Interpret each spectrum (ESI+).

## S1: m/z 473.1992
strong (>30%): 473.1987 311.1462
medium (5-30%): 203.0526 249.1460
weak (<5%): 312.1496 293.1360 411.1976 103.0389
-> Fragments: 411.1976 C19H32NaO8+, 311.1462 C14H24NaO6+, 293.1360 C14H22NaO5+, 249.1460 C13H22NaO3+, 203.0526 C6H12NaO6+. Ion C20H34NaO11+, likely [M+Na]+ of C20H34O11; structure open. Eluted at 3.3 min.
Structure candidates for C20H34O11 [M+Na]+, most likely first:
  CC(CC=CCC(C)C(CC(=O)O)OC1OC(CO)C(O)C(O)C1O)C(O)CC(=O)O: 0.10
  none of these: 0.90

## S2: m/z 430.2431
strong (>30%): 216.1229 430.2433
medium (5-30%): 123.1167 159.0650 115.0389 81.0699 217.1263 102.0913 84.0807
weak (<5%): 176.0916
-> Fragments: 216.1229 C10H18NO4+, 159.0650 C7H11O4+, 123.1167 C9H15+, 115.0389 C5H7O3+, 102.0913 C5H12NO+, 81.0699 C6H9+. Composition C21H36NO8+; not identified further. Eluted at 3.3 min.

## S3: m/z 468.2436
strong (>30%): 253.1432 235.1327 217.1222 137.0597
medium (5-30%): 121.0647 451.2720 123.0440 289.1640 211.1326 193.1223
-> Ion C20H38NO11+, likely [M+NH4]+ of C20H34O11; structure open. Eluted at 3.3 min.

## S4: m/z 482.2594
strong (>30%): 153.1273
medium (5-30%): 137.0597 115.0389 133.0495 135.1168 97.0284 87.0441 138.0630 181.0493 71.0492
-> Ion C21H40NO11+, likely [M+NH4]+ of C21H36O11; structure open. Eluted at 3.3 min.
Structure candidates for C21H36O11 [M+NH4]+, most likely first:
  C=CC1(C)CCC(C(C)(C)OC2OC(COC3OCC(O)(CO)C3O)C(O)C(O)C2O)O1: 0.13
  CC1(C)C2CCC(O)(COC3OC(COC4OCC(O)(CO)C4O)C(O)C(O)C3O)C1C2: 0.04
  CC1(C)OC2(C)CCC1CC2OC1OC(COC2OCC(O)(CO)C2O)C(O)C(O)C1O: 0.04
  Linalool oxide D 3-[apiosyl-(1->6)-glucoside], C=CC1(C)CCC(OC2OC(COC3OCC(O)(CO)C3O)C(O)C(O)C2O)C(C)(C)O1: 0.04
  none of these: 0.75

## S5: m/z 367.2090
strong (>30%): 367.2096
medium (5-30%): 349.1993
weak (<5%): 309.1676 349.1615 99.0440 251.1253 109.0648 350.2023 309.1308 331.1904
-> Ion C18H32NaO6+, likely [M+Na]+ of C18H32O6; structure open. Eluted at 3.3 min.

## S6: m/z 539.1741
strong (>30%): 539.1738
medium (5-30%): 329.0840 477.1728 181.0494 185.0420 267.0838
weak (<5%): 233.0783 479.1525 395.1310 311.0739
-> Ion C23H32NaO13+, likely [M+Na]+ of C23H32O13; structure open. Likely class: Saccharolipids. Eluted at 3.4 min.
Structure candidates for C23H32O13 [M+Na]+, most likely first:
  COc1cc(C=CCO)cc(OC)c1OC1OC(COC(=O)CC(C)(O)CC(=O)O)C(O)C(O)C1O: 0.44
  COC(=O)CCc1ccc(OC)cc1OC1OC(COC(=O)CC(C)(O)CC(=O)O)C(O)C(O)C1O: 0.05
  none of these: 0.51

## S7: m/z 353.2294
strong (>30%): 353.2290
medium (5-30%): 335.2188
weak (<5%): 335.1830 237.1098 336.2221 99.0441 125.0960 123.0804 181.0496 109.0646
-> Fragment formulas: 335.2188 C18H32NaO4+, 237.1098 C11H18NaO4+. Ion C18H34NaO5+, likely [M+Na]+ of C18H34O5; structure open. Eluted at 3.6 min.

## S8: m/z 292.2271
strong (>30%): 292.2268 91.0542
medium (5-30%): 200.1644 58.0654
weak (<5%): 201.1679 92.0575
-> Ion C18H30NO2+, likely [M]+ of C18H30NO2; structure open. Eluted at 3.7 min.
Structure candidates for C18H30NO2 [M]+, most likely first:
  C[N+](C)(CCCCCCCCC(=O)O)Cc1ccccc1 (in silico): 0.21
  none of these: 0.79

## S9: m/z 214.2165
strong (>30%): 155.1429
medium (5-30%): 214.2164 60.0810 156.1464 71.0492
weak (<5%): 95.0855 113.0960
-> Composition C13H28NO+; not identified further. Eluted at 3.7 min.
Structure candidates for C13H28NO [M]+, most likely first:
  CCCCCCC(=O)CCC[N+](C)(C)C (in silico): 0.10
  none of these: 0.90

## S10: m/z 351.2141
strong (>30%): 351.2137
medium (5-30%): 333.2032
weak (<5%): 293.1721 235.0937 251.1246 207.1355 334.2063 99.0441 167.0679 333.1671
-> Ion C18H32NaO5+, likely [M+Na]+ of C18H32O5; structure open. Eluted at 3.8 min.

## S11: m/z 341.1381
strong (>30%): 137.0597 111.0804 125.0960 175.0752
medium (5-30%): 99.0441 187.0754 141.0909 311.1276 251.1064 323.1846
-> Composition C20H21O5+; not identified further. Eluted at 3.8 min.
Structure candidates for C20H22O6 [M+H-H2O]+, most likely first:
  Dehydrodiconiferyl alcohol, COc1cc(C2Oc3c(OC)cc(C=CCO)cc3C2CO)ccc1O: 0.16
  pinoresinol, COc1cc(C2OCC3C(c4ccc(O)c(OC)c4)OCC23)ccc1O: 0.11
  none of these: 0.73

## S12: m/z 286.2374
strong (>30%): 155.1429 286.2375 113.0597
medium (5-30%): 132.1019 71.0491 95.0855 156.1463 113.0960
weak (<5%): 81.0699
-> Composition C16H32NO3+; not identified further. Eluted at 3.8 min.

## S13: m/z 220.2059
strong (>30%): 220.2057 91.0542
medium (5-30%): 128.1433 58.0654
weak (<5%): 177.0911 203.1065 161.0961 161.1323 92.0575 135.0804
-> Composition C15H26N+; not identified further. Likely class: Benzene and substituted derivatives. Eluted at 4.0 min.
Structure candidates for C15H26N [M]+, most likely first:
  Benzylhexyldimethylammonium, CCCCCC[N+](C)(C)Cc1ccccc1: 0.30
  benzyl-butyl-methyl-propylazanium, CCCC[N+](C)(CCC)Cc1ccccc1: 0.07
  benzyl-ethyl-dipropylazanium, CCC[N+](CC)(CCC)Cc1ccccc1: 0.04
  none of these: 0.59

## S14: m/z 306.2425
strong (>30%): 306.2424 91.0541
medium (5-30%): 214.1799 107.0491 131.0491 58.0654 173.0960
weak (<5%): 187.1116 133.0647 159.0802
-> Fragments: 214.1799 C12H24NO2+, 131.0491 C9H7O+, 107.0491 C7H7O+, 91.0541 C7H7+. Ion C19H32NO2+, likely [M]+ of C19H32NO2; structure open. Eluted at 4.0 min.
Structure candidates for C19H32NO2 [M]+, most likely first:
  C[N+](C)(CCCCCCCCCC(=O)O)Cc1ccccc1 (in silico): 0.14
  none of these: 0.86

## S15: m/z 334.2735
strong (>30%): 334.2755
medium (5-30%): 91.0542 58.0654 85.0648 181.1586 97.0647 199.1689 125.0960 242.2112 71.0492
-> Composition C21H36NO2+; not identified further. Eluted at 4.1 min.

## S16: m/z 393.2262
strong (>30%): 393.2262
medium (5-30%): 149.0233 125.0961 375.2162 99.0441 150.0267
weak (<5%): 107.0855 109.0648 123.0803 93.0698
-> Best ion formula, uncertain: C22H33O6+. Eluted at 4.2 min.

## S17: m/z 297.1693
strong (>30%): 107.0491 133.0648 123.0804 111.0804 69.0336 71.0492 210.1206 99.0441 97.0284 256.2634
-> Fragments: 133.0648 C9H9O+, 123.0804 C8H11O+, 111.0804 C7H11O+, 107.0491 C7H7O+, 71.0492 C4H7O+, 69.0336 C4H5O+. Composition C16H25O5+; not identified further. Eluted at 4.2 min.

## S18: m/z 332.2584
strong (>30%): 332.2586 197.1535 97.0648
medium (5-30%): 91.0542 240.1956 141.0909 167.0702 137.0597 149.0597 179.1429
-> Composition C21H34NO2+; not identified further. Eluted at 4.2 min.

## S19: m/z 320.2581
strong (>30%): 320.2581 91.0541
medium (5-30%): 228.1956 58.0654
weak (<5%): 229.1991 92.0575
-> Ion C20H34NO2+, likely [M]+ of C20H34NO2; structure open. Eluted at 4.3 min.
Structure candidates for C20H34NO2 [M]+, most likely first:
  C[N+](C)(CCCCCCCCCCC(=O)O)Cc1ccccc1 (in silico): 0.17
  none of these: 0.83

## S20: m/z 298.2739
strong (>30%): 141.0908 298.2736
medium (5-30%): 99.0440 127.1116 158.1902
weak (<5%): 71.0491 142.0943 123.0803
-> Peaks explained: 141.0908 C8H13O2+, 99.0440 C5H7O2+. Composition C18H36NO2+; not identified further. Eluted at 4.4 min.

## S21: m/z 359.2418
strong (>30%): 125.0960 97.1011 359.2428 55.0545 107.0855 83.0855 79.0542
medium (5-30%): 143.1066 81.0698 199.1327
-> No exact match. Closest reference: Bonactin, CCC(O)CC1CCC(C(C)C(=O)OC(C)CC2CCC(C(C)C(=O)O)O2)O1 ([M+H]+ 401.2534), shifted by -42.0106 (-C2H2O). (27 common, 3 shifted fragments) That gives C19H34O6 ([M+H]+). Treat the relationship as a lead only. Eluted at 4.4 min.

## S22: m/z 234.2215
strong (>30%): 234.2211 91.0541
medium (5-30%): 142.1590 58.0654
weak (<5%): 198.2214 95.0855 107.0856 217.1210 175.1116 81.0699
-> Fragment formulas: 142.1590 C9H20N+, 95.0855 C7H11+, 91.0541 C7H7+, 58.0654 C3H8N+. Composition C16H28N+; not identified further. Eluted at 4.5 min.
Structure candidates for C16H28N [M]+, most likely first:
  benzyl-heptyl-dimethylazanium, CCCCCCC[N+](C)(C)Cc1ccccc1: 0.10
  none of these: 0.90

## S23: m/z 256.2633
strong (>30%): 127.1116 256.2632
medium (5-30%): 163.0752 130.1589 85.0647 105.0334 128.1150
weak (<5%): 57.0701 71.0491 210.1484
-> Ion C16H34NO+, likely [M+H]+ of C16H33NO; structure open. Eluted at 4.5 min.

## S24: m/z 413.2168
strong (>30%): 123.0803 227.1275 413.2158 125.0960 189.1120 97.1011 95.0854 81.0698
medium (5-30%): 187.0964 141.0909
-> Composition C21H33O8+; not identified further. This ion alone may not settle the call. Eluted at 4.6 min.

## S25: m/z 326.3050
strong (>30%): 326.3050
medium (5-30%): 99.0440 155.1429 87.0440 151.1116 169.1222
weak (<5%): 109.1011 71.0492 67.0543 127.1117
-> Peaks explained: 155.1429 C10H19O+, 99.0440 C5H7O2+, 87.0440 C4H7O2+. Best ion formula, uncertain: C20H40NO2+. Eluted at 4.7 min.

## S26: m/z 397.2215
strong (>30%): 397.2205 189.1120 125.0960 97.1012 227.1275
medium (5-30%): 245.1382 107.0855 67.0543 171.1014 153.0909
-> Best ion formula, uncertain: C21H33O7+. This ion alone may not settle the call. Eluted at 4.8 min.

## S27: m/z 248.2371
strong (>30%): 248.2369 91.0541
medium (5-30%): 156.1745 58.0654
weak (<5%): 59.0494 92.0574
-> Composition C17H30N+; not identified further. Eluted at 4.9 min.

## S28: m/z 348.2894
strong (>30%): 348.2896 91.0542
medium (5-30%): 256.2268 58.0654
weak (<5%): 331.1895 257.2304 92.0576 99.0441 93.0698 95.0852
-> Ion C22H38NO2+, likely [M]+ of C22H38NO2; structure open. Eluted at 4.9 min.
Structure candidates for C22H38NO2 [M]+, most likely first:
  C[N+](C)(CCCCCCCCCCCCC(=O)O)Cc1ccccc1 (in silico): 0.19
  none of these: 0.81

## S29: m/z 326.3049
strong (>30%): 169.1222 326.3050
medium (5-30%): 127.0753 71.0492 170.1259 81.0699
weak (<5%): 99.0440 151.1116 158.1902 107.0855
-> Composition C20H40NO2+; not identified further. Eluted at 5.1 min.

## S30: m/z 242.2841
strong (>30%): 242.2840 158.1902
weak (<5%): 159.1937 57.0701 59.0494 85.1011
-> Assigned ions: 158.1902 C10H24N+, 57.0701 C4H9+. Composition C16H36N+; not identified further. Eluted at 5.2 min.

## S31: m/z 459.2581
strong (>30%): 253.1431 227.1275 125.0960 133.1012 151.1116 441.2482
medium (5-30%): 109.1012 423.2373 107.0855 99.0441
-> Fragments: 441.2482 C23H37O8+, 253.1431 C14H21O4+, 227.1275 C12H19O4+, 151.1116 C10H15O+, 133.1012 C10H13+, 109.1012 C8H13+. Composition C23H39O9+; not identified further. Eluted at 5.3 min.

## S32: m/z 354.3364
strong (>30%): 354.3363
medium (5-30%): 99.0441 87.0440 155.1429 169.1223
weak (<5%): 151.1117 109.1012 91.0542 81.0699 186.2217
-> Peaks explained: 169.1223 C10H17O2+, 155.1429 C10H19O+, 99.0441 C5H7O2+, 87.0440 C4H7O2+. Best ion formula, uncertain: C22H44NO2+. Eluted at 5.4 min.

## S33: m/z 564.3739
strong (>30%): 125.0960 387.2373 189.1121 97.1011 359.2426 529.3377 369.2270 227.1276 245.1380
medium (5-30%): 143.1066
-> Ion C28H54NO10+, likely [M+NH4]+ of C28H50O10; structure open. Eluted at 5.6 min.

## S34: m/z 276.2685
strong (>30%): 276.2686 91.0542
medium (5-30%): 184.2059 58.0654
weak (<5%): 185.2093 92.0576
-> Composition C19H34N+; not identified further. Eluted at 5.6 min.

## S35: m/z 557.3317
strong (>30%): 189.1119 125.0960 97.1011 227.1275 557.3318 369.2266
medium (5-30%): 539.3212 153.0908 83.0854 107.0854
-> Composition C29H49O10+; not identified further. Eluted at 5.7 min.

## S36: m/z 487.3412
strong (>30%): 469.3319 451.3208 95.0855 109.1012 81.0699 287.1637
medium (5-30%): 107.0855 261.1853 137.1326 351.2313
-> Composition C30H47O5+; not identified further. Eluted at 5.8 min.

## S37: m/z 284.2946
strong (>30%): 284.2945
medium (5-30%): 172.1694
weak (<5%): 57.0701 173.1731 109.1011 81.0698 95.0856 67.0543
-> Assigned ions: 172.1694 C10H22NO+, 109.1011 C8H13+, 95.0856 C7H11+, 81.0698 C6H9+, 57.0701 C4H9+. Composition C18H38NO+; not identified further. Eluted at 5.8 min.

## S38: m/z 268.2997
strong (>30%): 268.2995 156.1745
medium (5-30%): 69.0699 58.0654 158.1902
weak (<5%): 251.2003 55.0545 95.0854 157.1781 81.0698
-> Ion C18H38N+, likely [M]+ of C18H38N; structure open. Likely class: Organonitrogen compounds. Eluted at 5.9 min.
Structure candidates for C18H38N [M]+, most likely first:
  CCCCCC=CC[N+](C)(C)CCCCCCCC (in silico): 0.17
  none of these: 0.83

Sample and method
Source given for the study: built environment
Mass spectrometer: Q Exactive
Study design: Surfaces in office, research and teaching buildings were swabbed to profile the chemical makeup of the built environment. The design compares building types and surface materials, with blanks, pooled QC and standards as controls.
Method: C18 positive ESI Q Exactive Plus
Material: metal surface swab
Setting: office building
Extract: 50% ethanol
Surface location: building_door_handle
Title: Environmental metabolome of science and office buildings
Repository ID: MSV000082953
